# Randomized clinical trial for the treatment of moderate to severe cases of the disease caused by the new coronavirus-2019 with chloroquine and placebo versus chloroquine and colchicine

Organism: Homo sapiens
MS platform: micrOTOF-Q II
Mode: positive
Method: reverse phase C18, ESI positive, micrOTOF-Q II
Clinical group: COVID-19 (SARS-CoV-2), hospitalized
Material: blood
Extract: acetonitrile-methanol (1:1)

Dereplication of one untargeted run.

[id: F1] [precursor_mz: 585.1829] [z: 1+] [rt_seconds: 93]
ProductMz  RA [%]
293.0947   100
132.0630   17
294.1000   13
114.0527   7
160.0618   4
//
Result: Ion formula C20H33N4O16+; adduct and structure open. Class: Carboxylic acids and derivatives. Estimated probability 0.98.

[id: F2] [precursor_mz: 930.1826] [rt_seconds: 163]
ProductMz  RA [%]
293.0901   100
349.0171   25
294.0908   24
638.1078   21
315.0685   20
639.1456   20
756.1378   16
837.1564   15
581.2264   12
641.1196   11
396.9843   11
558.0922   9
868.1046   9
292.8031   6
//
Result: Unassigned.

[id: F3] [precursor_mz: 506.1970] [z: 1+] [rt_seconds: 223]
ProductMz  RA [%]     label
506.1971   100        precursor
330.1653   66
313.1390   25
354.1130   13
115.0520   9
331.1678   8
137.0567   7
314.1422   6
151.0753   5          C9H11O2+
143.0469   5
178.0837   5
355.1172   3
282.1210   3
267.0968   2
//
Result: Ion formula C25H32NO10+; adduct and structure open. Class: Isoquinolines and derivatives. Estimated probability 0.90.

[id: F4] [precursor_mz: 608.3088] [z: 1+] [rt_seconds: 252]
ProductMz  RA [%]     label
415.2495   100        C18H39O10+
416.2524   22
608.3108   16         precursor
417.2522   4
371.2203   3
//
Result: C24H50NO16+; most likely C24H46O16 as [M+NH4]+. No structure assigned. Estimated probability 0.95.
Candidates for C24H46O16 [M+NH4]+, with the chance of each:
O=C(O)C1OC(OCCOCCOCCOCCOCCOCCOCCOCCOCCO)C(O)C(O)C1O (in silico) (0.19)
something else (0.81)

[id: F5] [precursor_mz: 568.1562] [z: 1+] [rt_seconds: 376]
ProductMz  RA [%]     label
568.1555   100        precursor
346.1170   22
550.1430   20         C26H19F3N7O4+
350.0835   9
128.0496   9
332.0748   7
551.1484   6
144.0469   4          C3H8F2NO3+
392.1350   3
476.1273   2
94.0590    2
111.0849   2
347.1228   2
304.0744   2
//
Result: Level 4: C26H20F3N7O5 | [M+H]+.

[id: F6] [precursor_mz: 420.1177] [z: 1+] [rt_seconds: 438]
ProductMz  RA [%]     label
376.1300   100        C19H20F2N3OS+
144.0443   46
330.1205   31
128.0505   30
114.0362   25
377.1313   21
116.0464   13
402.1032   10         C20H18F2N3O2S+
378.1309   9
174.0595   8
100.0348   8
160.0429   5          C6H10NO2S+
403.0992   4
331.1230   4
//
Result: Formula only (level 4): C20H19F2N3O3S, [M+H]+.

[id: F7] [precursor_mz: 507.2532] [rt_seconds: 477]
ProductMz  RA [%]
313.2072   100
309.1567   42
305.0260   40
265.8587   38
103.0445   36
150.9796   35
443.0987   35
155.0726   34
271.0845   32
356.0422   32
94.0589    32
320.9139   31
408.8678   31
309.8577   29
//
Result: No annotation.

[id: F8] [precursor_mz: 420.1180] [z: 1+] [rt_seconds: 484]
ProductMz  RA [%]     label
376.1278   100        C19H20F2N3OS+
144.0429   40         C9H6NO+
128.0492   26
100.0349   26
114.0368   22
378.1216   21
377.1229   19
330.1219   18
160.0385   15
402.1069   9          C20H18F2N3O2S+
94.0590    8
113.0244   8
174.0648   8          C9H8N3O+
330.2450   8
//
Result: Ion C20H20F2N3O3S+; neutral C20H19F2N3O3S, RDBE 12; structure open.

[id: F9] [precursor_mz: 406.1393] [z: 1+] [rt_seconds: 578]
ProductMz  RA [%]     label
406.1393   100        precursor
346.1172   23         C18H15F3N3O+
128.0447   14
144.0429   14         C9H6NO+
114.0480   11
260.0961   5
275.0403   5
116.0434   4
356.1445   4
347.1037   4
307.9842   4
328.0934   3          C19H13F3NO+
111.0189   3
295.8219   3
//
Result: Best formula C20H18F3N3O3 as [M+H]+; not identified further.

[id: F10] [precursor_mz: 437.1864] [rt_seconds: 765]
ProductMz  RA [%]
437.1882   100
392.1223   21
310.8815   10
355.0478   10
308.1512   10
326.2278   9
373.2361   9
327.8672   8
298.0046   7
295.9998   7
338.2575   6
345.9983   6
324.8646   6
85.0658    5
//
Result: Unassigned.

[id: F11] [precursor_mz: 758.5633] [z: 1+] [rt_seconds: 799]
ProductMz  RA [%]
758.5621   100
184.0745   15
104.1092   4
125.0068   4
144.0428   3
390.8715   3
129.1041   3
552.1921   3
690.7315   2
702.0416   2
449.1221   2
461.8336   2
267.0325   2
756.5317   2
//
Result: Fragments are those of a phosphatidylcholine. Mass fits PC 34:2, C42H80NO8P, as [M+H]+. Sum composition; the individual chains are not resolved.

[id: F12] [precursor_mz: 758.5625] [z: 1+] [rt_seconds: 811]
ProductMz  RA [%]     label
758.5647   100        precursor
104.1056   4          C5H14NO+
184.0733   2
287.9123   2
357.9197   2
321.8315   2
540.8549   2
110.0709   2
306.2397   2          C19H32NO2+
456.8813   2
605.8549   2
471.7617   2
700.9654   2
299.2715   1          C22H35+
//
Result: Fragments are those of a phosphatidylcholine. Mass fits PC 34:2, C42H80NO8P, as [M+H]+.
